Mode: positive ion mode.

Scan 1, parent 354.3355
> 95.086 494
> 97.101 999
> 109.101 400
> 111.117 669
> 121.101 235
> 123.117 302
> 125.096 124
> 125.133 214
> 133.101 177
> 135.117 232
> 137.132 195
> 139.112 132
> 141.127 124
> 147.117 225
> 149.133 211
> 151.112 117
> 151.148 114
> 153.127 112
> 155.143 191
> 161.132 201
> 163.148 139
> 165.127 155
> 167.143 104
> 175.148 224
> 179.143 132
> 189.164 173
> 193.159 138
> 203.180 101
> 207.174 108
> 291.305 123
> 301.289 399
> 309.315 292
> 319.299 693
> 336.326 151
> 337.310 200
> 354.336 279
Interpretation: Ion formula C22H44NO2+; adduct and structure open. RT 21.1 min.
Annotated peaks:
354.336 = C22H44NO2+ precursor
337.310 = C22H41O2+ (NH3 lost)
336.326 = C22H42NO+ (H2O lost)
319.299 = C22H39O+ (H2O + NH3 lost)
309.315 = C21H41O+ (CH3NO lost)
301.289 = C22H37+ (2 H2O + NH3 lost)
291.305 = C21H39+ (CH5NO2 lost)
193.159 = C13H21O+
189.164 = C14H21+
179.143 = C12H19O+
175.148 = C13H19+
167.143 = C11H19O+
165.127 = C11H17O+
163.148 = C12H19+
161.132 = C12H17+
155.143 = C10H19O+
153.127 = C10H17O+
151.148 = C11H19+
151.112 = C10H15O+
149.133 = C11H17+
147.117 = C11H15+
141.127 = C9H17O+
139.112 = C9H15O+
137.132 = C10H17+
135.117 = C10H15+
133.101 = C10H13+
125.133 = C9H17+
125.096 = C8H13O+
123.117 = C9H15+
121.101 = C9H13+
111.117 = C8H15+
109.101 = C8H13+
97.101 = C7H13+
95.086 = C7H11+

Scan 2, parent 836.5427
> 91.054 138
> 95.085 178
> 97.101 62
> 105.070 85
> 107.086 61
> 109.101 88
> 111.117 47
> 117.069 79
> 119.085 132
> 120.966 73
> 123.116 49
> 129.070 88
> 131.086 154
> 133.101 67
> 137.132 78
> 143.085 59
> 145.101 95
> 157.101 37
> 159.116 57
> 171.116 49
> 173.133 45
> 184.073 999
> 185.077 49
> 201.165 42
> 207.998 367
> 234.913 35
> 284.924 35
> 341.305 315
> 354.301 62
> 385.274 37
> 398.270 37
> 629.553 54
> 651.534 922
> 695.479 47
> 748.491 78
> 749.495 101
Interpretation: PS 40:6, C46H78NO10P, [M+H]+; phosphatidylserine by its class-specific fragments. Sum composition; the individual chains are not resolved. RT 21.9 min.
Annotated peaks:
748.491 = C42H71NO8P+ (C4H8O2 lost)
695.479 = C43H68O5P+
354.301 = C21H40NO3+
341.305 = C21H41O3+
173.133 = C13H17+
171.116 = C13H15+
159.116 = C12H15+
145.101 = C11H13+
143.085 = C11H11+
137.132 = C10H17+
133.101 = C10H13+
131.086 = C10H11+
129.070 = C10H9+
123.116 = C9H15+
119.085 = C9H11+
117.069 = C9H9+
111.117 = C8H15+
109.101 = C8H13+
107.086 = C8H11+
105.070 = C8H9+
97.101 = C7H13+
95.085 = C7H11+
91.054 = C7H7+

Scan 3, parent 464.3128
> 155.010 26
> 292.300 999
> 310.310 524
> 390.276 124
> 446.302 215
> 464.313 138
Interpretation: Lipid LPE O-18:2 (C23H46NO6P, [M+H]+); chains and positions are not fixed. RT 20.3 min.
Annotated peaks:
464.313 = C23H47NO6P+ precursor
446.302 = C23H45NO5P+ (H2O lost)
390.276 = C20H41NO4P+ (C3H6O2 lost)
310.310 = C20H40NO+
292.300 = C20H38N+

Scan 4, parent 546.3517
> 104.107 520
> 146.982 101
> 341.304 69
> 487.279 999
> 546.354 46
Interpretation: LPC 18:0, C26H54NO7P, [M+Na]+ (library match). (lysophosphatidylcholine). RT 21.4 min.
Annotated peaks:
546.354 = C26H54NNaO7P+ precursor
487.279 = C23H45NaO7P+ (C3H9N lost)
341.304 = C21H41O3+
146.982 = C2H5NaO4P+
104.107 = C5H14NO+

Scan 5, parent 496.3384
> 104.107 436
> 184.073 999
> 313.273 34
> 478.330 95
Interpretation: [M+H]+ of LPC 16:0, C24H50NO7P (rule-based lipid annotation). RT 19.2 min.
Annotated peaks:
478.330 = C24H49NO6P+ (H2O lost)
184.073 = C5H15NO4P+
104.107 = C5H14NO+

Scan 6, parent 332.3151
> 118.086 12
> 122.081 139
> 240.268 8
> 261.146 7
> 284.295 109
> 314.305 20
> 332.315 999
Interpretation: Best ion formula, uncertain: C19H42NO3+. RT 21.6 min.
Annotated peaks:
332.315 = C19H42NO3+ precursor
314.305 = C19H40NO2+ (H2O lost)
284.295 = C18H38NO+ (CH4O2 lost)
240.268 = C16H34N+ (C3H8O3 lost)
122.081 = C4H12NO3+
118.086 = C5H12NO2+

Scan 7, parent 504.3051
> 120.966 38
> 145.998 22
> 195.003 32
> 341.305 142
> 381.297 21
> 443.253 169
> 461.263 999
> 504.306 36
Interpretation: C23H48NO7P, seen as [M+Na]+: LPE 18:0. The spectrum gives chain length, not branching or attachment site. Belongs to lysophosphatidylethanolamine. RT 21.9 min.
Annotated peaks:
504.306 = C23H48NNaO7P+ precursor
461.263 = C21H43NaO7P+ (C2H5N lost)
443.253 = C21H41NaO6P+ (C2H7NO lost)
381.297 = C21H42NaO4+
341.305 = C21H41O3+
195.003 = C3H9NaO6P+
145.998 = C2H6NNaO3P+

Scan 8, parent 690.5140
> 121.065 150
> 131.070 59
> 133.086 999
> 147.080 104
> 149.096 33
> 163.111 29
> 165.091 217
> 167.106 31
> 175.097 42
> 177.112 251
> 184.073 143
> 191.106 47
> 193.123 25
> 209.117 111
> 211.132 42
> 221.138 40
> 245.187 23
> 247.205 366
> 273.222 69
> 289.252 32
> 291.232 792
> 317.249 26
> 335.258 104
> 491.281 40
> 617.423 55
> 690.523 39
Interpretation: Likely formula C37H68O10 ([M+NH4]+, ion C37H72NO10+). Likely class: Phenol ethers. RT 18.7 min.
Annotated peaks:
617.423 = C33H61O10+ (C4H11N lost)
335.258 = C21H35O3+
291.232 = C19H31O2+
273.222 = C19H29O+
247.205 = C17H27O+
211.132 = C12H19O3+
209.117 = C12H17O3+
191.106 = C12H15O2+
184.073 = C9H12O4+•
175.097 = C8H15O4+
165.091 = C10H13O2+
147.080 = C10H11O+
131.070 = C6H11O3+
121.065 = C8H9O+
Ranked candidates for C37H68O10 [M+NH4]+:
CCCCCCCCCc1ccc(OCCOCCOCCOCCOCCOCCOCCOCCOCCOCCCC)cc1, p=0.13
CCCCCCCCCc1ccc(OCCOCCOCCOCCOCCOCCOCCOCCOCCOC(C)(C)C)cc1 (in silico), p=0.07
not listed, p=0.80

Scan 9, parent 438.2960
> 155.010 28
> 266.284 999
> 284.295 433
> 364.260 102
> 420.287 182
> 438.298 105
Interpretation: LPE O-16:1, C21H44NO6P, [M+H]+ (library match). Double-bond position and branching are not determined. Class: ether lysophosphatidylethanolamine. RT 19.8 min.
Annotated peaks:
438.298 = C21H45NO6P+ precursor
420.287 = C21H43NO5P+ (H2O lost)
364.260 = C18H39NO4P+ (C3H6O2 lost)
284.295 = C18H38NO+
266.284 = C18H36N+
155.010 = C3H8O5P+

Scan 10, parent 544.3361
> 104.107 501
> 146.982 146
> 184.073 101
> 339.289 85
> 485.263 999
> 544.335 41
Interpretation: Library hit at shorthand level: LPC 18:1 | C26H52NO7P | [M+Na]+. Compound class: lysophosphatidylcholine. RT 18.5 min.
Annotated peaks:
544.335 = C26H52NNaO7P+ precursor
485.263 = C23H43NaO7P+ (C3H9N lost)
339.289 = C21H39O3+
146.982 = C2H5NaO4P+
104.107 = C5H14NO+

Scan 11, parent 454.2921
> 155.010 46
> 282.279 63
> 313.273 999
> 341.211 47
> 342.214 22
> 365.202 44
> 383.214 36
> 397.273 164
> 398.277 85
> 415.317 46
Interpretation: Level 3: LPE 16:0 | C21H44NO7P | [M+H]+. The spectrum gives chain length, not branching or attachment site. RT 18.3 min.
Annotated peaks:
313.273 = C19H37O3+
282.279 = C18H36NO+
155.010 = C3H8O5P+

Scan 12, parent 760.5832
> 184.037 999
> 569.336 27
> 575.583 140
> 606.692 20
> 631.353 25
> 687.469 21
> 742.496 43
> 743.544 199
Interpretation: Ion formula C42H83NO8P+; adduct and structure open. Likely class: Glycerophospholipids. RT 19.3 min.
Annotated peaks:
184.037 = C4H11NO5P+

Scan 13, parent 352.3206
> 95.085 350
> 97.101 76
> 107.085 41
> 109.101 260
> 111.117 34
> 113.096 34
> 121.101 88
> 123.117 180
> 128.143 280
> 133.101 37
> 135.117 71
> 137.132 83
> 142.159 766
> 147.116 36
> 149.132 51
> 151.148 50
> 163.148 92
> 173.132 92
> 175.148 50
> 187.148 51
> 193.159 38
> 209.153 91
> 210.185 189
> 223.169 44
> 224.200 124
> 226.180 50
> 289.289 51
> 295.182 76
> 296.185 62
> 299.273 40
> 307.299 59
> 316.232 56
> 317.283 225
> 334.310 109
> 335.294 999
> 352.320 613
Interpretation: Ion formula C22H42NO2+; adduct and structure open. RT 18.3 min.
Annotated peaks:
352.320 = C22H42NO2+ precursor
335.294 = C22H39O2+ (NH3 lost)
334.310 = C22H40NO+ (H2O lost)
317.283 = C22H37O+ (H2O + NH3 lost)
307.299 = C21H39O+ (CH3NO lost)
299.273 = C22H35+ (2 H2O + NH3 lost)
289.289 = C21H37+ (CH5NO2 lost)
226.180 = C13H24NO2+
224.200 = C14H26NO+
223.169 = C14H23O2+
210.185 = C13H24NO+
209.153 = C13H21O2+
187.148 = C14H19+
175.148 = C13H19+
173.132 = C13H17+
163.148 = C12H19+
151.148 = C11H19+
149.132 = C11H17+
142.159 = C9H20N+
137.132 = C10H17+
135.117 = C10H15+
128.143 = C8H18N+
123.117 = C9H15+
121.101 = C9H13+
109.101 = C8H13+
107.085 = C8H11+
97.101 = C7H13+
95.085 = C7H11+

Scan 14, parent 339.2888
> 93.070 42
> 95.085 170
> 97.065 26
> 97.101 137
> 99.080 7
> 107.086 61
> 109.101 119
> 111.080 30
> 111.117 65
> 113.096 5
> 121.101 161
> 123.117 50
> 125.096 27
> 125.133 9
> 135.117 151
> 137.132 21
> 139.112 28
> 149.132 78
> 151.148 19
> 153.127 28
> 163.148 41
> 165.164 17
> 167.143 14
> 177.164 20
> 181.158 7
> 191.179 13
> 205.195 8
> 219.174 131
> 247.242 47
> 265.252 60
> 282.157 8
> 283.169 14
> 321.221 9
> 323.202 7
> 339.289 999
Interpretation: Ion formula C21H39O3+; adduct and structure open. RT 18.3 min.
Annotated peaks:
339.289 = C21H39O3+ precursor
265.252 = C18H33O+ (C3H6O2 lost)
247.242 = C18H31+ (C3H8O3 lost)
205.195 = C15H25+
191.179 = C14H23+
181.158 = C12H21O+
177.164 = C13H21+
167.143 = C11H19O+
165.164 = C12H21+
163.148 = C12H19+
153.127 = C10H17O+
151.148 = C11H19+
149.132 = C11H17+
139.112 = C9H15O+
137.132 = C10H17+
135.117 = C10H15+
125.133 = C9H17+
125.096 = C8H13O+
123.117 = C9H15+
121.101 = C9H13+
111.117 = C8H15+
111.080 = C7H11O+
109.101 = C8H13+
107.086 = C8H11+
97.101 = C7H13+
97.065 = C6H9O+
95.085 = C7H11+
93.070 = C7H9+

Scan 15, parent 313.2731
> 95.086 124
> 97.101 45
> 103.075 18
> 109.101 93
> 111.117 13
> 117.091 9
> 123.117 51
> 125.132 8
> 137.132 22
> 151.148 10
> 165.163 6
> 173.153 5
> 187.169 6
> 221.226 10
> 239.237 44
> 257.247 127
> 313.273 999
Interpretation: Ion formula C19H37O3+; adduct and structure open. Likely class: Glycerolipids. RT 21.7 min.
Annotated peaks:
313.273 = C19H37O3+ precursor
257.247 = C16H33O2+ (C3H4O lost)
239.237 = C16H31O+ (C3H6O2 lost)
221.226 = C16H29+ (C3H8O3 lost)
187.169 = C11H23O2+
173.153 = C10H21O2+
165.163 = C12H21+
151.148 = C11H19+
137.132 = C10H17+
125.132 = C9H17+
123.117 = C9H15+
117.091 = C6H13O2+
111.117 = C8H15+
109.101 = C8H13+
103.075 = C5H11O2+
97.101 = C7H13+
95.086 = C7H11+

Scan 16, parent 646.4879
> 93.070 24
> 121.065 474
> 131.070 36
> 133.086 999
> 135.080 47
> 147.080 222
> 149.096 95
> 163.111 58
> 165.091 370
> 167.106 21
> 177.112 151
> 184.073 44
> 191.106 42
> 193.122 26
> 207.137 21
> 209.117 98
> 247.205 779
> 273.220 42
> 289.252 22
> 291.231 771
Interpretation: Likely formula C35H64O9 ([M+NH4]+, ion C35H68NO9+). Likely class: Phenol ethers. RT 19.1 min.
Annotated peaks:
291.231 = C19H31O2+
273.220 = C19H29O+
247.205 = C17H27O+
209.117 = C12H17O3+
191.106 = C12H15O2+
165.091 = C10H13O2+
163.111 = C11H15O+
149.096 = C10H13O+
147.080 = C10H11O+
135.080 = C9H11O+
121.065 = C8H9O+
Ranked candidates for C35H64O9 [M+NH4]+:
CCCCCCCCCc1ccc(OCCOCCOCCOCCOCCOCCOCCOCCOCCCC)cc1, p=0.08
CCCCCCCCCc1ccc(OCCOCCOCCOCCOCCOCCOCCOCCOC(C)(C)C)cc1 (in silico), p=0.06
not listed, p=0.86

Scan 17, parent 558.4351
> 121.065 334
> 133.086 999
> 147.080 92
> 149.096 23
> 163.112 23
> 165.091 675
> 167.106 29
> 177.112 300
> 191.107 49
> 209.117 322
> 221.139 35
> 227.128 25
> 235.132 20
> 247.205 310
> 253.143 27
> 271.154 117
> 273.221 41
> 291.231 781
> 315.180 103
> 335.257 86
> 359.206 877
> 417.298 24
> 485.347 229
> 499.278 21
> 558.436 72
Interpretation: Likely formula C31H56O7 ([M+NH4]+, ion C31H60NO7+). RT 20.1 min.
Annotated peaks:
558.436 = C31H60NO7+ precursor
485.347 = C27H49O7+ (C4H11N lost)
359.206 = C18H31O7+
315.180 = C16H27O6+
291.231 = C19H31O2+
273.221 = C19H29O+
271.154 = C14H23O5+
247.205 = C17H27O+
209.117 = C12H17O3+
191.107 = C12H15O2+
165.091 = C10H13O2+
147.080 = C10H11O+
121.065 = C8H9O+

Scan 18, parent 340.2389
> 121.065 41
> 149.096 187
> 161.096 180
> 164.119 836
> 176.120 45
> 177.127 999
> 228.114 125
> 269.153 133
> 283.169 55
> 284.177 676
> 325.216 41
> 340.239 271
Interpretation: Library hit: 2,2`-Methylenebis(6-tert-butyl-p-cresol); C23H32O2; [M]+; Cc1cc(Cc2cc(C)cc(C(C)(C)C)c2O)c(O)c(C(C)(C)C)c1. (Benzene and substituted derivatives). RT 21.4 min.
Annotated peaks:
340.239 = C23H32O2+ precursor
325.216 = C22H29O2+ (CH3 lost)
284.177 = C19H24O2+•
283.169 = C19H23O2+ (C4H9 lost)
269.153 = C18H21O2+ (C5H11 lost)
228.114 = C15H16O2+•
177.127 = C12H17O+
164.119 = C11H16O+•
161.096 = C11H13O+
149.096 = C10H13O+
121.065 = C8H9O+

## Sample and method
Organism or sample type: Homo sapiens
Acquired on: LTQ Orbitrap Velos
Study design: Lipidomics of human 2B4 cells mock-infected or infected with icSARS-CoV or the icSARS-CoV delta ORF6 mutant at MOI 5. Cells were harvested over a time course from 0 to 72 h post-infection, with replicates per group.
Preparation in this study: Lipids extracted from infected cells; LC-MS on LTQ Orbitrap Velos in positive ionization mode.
Material: cells
Treatment: mock infection
Method: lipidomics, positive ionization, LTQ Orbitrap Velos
Time: 48 h post-infection
Strain: 2B4
Dose: MOI 5
Study: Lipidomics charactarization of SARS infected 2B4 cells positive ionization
Tags: proteomics
